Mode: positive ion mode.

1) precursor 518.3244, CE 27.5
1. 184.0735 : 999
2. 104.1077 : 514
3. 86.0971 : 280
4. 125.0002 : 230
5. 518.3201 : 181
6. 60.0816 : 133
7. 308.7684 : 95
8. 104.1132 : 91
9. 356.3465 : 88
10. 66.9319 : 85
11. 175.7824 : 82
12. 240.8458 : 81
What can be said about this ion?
[M+H]+ of LPC 18:3, C26H48NO7P (rule-based lipid annotation).
Peak formulas, by exact mass: 60.0816 C3H10N+; 86.0971 C5H12N+; 104.1077 C5H14NO+; 125.0002 C2H6O4P+; 184.0735 C5H15NO4P+; 518.3201 C26H49NO7P+ (precursor)

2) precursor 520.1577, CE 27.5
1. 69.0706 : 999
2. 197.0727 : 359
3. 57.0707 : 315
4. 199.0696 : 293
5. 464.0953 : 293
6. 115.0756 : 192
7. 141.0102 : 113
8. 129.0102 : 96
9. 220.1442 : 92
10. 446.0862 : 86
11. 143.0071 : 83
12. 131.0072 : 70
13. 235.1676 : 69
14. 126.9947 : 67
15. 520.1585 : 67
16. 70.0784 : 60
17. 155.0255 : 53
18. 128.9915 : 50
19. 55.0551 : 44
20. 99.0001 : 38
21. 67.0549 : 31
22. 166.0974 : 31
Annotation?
Unknown.

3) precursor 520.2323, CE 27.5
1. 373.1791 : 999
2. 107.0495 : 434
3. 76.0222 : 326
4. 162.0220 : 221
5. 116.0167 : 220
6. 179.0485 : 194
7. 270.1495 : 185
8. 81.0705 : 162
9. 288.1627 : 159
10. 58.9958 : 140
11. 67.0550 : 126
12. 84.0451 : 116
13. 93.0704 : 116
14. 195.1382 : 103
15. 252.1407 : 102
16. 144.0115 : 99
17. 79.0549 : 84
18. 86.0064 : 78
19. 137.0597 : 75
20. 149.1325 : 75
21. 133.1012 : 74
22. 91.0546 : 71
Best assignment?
Ion C22H38N3O9S+, likely [M+H]+ of C22H37N3O9S; structure open. Estimated probability 0.93.
Peak formulas, by exact mass: 58.9958 C2H3S+; 67.0550 C5H7+; 76.0222 C2H6NS+; 79.0549 C6H7+; 81.0705 C6H9+; 84.0451 C4H6NO+; 86.0064 C3H4NS+; 91.0546 C7H7+; 93.0704 C7H9+; 107.0495 C7H7O+; 116.0167 C4H6NOS+; 133.1012 C10H13+; 137.0597 C8H9O2+; 144.0115 C5H6NO2S+; 149.1325 C11H17+; 162.0220 C5H8NO3S+; 179.0485 C5H11N2O3S+; 195.1382 C12H19O2+; 288.1627 C14H26NO3S+; 373.1791 C17H29N2O5S+ (loss of C5H9NO4)

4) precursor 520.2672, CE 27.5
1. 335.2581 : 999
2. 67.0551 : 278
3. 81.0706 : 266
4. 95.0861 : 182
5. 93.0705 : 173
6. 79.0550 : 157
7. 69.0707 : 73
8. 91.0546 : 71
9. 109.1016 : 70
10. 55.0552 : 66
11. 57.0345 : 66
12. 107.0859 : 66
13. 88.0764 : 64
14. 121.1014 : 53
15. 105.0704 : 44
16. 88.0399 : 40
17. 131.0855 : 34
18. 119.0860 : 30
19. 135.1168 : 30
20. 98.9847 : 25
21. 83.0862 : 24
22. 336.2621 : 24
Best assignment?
Composition C24H43NO9P+; not identified further. Likely class: Glycerophospholipids. Estimated probability 0.99.
Peak formulas, by exact mass: 55.0552 C4H7+; 57.0345 C3H5O+; 67.0551 C5H7+; 69.0707 C5H9+; 79.0550 C6H7+; 81.0706 C6H9+; 88.0399 C3H6NO2+; 88.0764 C4H10NO+; 91.0546 C7H7+; 93.0705 C7H9+; 95.0861 C7H11+; 105.0704 C8H9+; 107.0859 C8H11+; 109.1016 C8H13+; 121.1014 C9H13+; 335.2581 C21H35O3+ (loss of C3H8NO6P)

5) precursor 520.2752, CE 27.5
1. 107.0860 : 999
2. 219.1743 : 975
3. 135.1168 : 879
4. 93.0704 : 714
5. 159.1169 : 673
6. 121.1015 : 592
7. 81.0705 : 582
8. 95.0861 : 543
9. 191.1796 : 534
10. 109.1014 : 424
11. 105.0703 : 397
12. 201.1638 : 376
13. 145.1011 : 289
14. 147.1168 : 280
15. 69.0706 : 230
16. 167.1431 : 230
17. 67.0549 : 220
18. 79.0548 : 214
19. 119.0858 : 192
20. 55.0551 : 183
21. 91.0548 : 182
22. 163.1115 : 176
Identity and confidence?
Ion C24H42NO11+, likely [M+NH4]+ of C24H38O11; structure open. Estimated probability 0.91.
Peak formulas, by exact mass: 55.0551 C4H7+; 67.0549 C5H7+; 69.0706 C5H9+; 79.0548 C6H7+; 81.0705 C6H9+; 91.0548 C7H7+; 93.0704 C7H9+; 95.0861 C7H11+; 105.0703 C8H9+; 107.0860 C8H11+; 109.1014 C8H13+; 119.0858 C9H11+; 121.1015 C9H13+; 135.1168 C10H15+; 145.1011 C11H13+; 147.1168 C11H15+; 159.1169 C12H15+; 163.1115 C11H15O+; 167.1431 C11H19O+; 191.1796 C14H23+; 201.1638 C15H21+; 219.1743 C15H23O+

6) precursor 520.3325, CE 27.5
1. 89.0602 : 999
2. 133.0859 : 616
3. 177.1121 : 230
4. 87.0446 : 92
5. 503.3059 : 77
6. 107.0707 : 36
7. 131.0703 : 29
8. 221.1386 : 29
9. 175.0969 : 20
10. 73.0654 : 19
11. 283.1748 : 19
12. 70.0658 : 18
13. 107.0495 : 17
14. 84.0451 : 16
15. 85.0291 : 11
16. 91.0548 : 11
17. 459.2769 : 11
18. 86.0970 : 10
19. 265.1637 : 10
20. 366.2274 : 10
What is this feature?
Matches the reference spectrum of undecaethylene glycol. Formula C22H46O12, ion [M+NH4]+, structure OCCOCCOCCOCCOCCOCCOCCOCCOCCOCCOCCO. Stereochemistry is not determined. Belongs to Organic oxygen compounds > Organooxygen compounds.
Peak formulas, by exact mass: 73.0654 C4H9O+; 87.0446 C4H7O2+; 89.0602 C4H9O2+ from *CCOCCO; 131.0703 C6H11O3+; 133.0859 C6H13O3+ from *CCOCCOCCO; 175.0969 C8H15O4+; 177.1121 C8H17O4+ from *CCOCCOCCOCCO; 221.1386 C10H21O5+ from *CCOCCOCCOCCOCCO

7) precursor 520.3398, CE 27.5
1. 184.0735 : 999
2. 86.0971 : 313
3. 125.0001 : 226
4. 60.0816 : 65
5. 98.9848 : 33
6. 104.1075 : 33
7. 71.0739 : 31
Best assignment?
[M+H]+ of LPC 18:2, C26H50NO7P (rule-based lipid annotation).
Peak formulas, by exact mass: 60.0816 C3H10N+; 86.0971 C5H12N+; 125.0001 C2H6O4P+; 184.0735 C5H15NO4P+

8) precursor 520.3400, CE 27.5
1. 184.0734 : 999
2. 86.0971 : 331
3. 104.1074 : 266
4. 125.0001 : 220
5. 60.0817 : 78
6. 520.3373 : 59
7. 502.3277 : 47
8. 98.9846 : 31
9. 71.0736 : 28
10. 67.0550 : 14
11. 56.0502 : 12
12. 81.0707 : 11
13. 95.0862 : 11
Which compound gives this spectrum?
Lipid: LPC 18:2 (C26H50NO7P, [M+H]+).
Peak formulas, by exact mass: 60.0817 C3H10N+; 86.0971 C5H12N+; 104.1074 C5H14NO+; 125.0001 C2H6O4P+; 184.0734 C5H15NO4P+; 520.3373 C26H51NO7P+ (precursor)

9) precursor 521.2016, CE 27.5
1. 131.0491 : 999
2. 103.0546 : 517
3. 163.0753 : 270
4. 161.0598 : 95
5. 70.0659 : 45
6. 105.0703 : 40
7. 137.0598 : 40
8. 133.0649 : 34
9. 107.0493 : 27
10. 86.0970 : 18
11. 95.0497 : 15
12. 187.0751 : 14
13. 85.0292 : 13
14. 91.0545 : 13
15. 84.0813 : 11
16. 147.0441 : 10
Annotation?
Composition C26H33O11+; not identified further. Estimated probability 1.00.
Peak formulas, by exact mass: 103.0546 C8H7+; 105.0703 C8H9+; 131.0491 C9H7O+; 137.0598 C8H9O2+; 161.0598 C10H9O2+; 163.0753 C10H11O2+

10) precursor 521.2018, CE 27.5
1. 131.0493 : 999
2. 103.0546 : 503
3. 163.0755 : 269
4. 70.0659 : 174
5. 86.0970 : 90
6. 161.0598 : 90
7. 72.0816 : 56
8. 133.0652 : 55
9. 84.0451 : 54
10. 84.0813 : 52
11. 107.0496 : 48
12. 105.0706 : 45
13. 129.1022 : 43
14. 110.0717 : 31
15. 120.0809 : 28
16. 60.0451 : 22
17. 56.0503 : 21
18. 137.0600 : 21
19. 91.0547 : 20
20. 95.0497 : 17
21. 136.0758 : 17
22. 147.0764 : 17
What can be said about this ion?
Precursor ion composition C26H33O11+; no structure assigned.
Peak formulas, by exact mass: 103.0546 C8H7+; 105.0706 C8H9+; 107.0496 C7H7O+; 131.0493 C9H7O+; 133.0652 C9H9O+; 161.0598 C10H9O2+; 163.0755 C10H11O2+

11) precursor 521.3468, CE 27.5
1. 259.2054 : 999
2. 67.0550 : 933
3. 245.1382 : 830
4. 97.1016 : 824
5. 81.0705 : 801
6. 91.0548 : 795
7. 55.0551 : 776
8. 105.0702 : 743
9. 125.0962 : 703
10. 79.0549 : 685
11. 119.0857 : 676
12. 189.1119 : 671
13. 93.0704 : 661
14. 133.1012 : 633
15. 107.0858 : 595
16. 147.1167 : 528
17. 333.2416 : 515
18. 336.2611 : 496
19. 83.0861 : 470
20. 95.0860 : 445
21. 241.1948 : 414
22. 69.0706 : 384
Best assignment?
Composition C30H49O7+; not identified further. Estimated probability 0.98.
Peak formulas, by exact mass: 55.0551 C4H7+; 67.0550 C5H7+; 69.0706 C5H9+; 79.0549 C6H7+; 81.0705 C6H9+; 83.0861 C6H11+; 91.0548 C7H7+; 93.0704 C7H9+; 95.0860 C7H11+; 97.1016 C7H13+; 105.0702 C8H9+; 107.0858 C8H11+; 119.0857 C9H11+; 125.0962 C8H13O+; 133.1012 C10H13+; 147.1167 C11H15+; 189.1119 C9H17O4+; 241.1948 C18H25+; 245.1382 C12H21O5+; 259.2054 C18H27O+

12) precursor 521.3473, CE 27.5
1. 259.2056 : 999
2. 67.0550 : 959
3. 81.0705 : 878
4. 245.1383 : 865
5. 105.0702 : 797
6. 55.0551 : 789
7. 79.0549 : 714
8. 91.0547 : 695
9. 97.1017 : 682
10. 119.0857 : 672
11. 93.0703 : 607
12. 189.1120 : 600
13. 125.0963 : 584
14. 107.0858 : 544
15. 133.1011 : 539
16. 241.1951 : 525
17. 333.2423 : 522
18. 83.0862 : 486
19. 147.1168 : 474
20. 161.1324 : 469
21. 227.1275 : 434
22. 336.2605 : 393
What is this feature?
Composition C30H49O7+; not identified further. Estimated probability 0.98.
Peak formulas, by exact mass: 55.0551 C4H7+; 67.0550 C5H7+; 79.0549 C6H7+; 81.0705 C6H9+; 83.0862 C6H11+; 91.0547 C7H7+; 93.0703 C7H9+; 97.1017 C7H13+; 105.0702 C8H9+; 107.0858 C8H11+; 119.0857 C9H11+; 125.0963 C8H13O+; 133.1011 C10H13+; 147.1168 C11H15+; 161.1324 C12H17+; 189.1120 C9H17O4+; 227.1275 C12H19O4+; 241.1951 C18H25+; 245.1383 C12H21O5+; 259.2056 C18H27O+; 333.2423 C21H33O3+ (loss of C9H16O4)

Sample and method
Study organism: Cucurbita moschata
MS platform: Q Exactive
Project: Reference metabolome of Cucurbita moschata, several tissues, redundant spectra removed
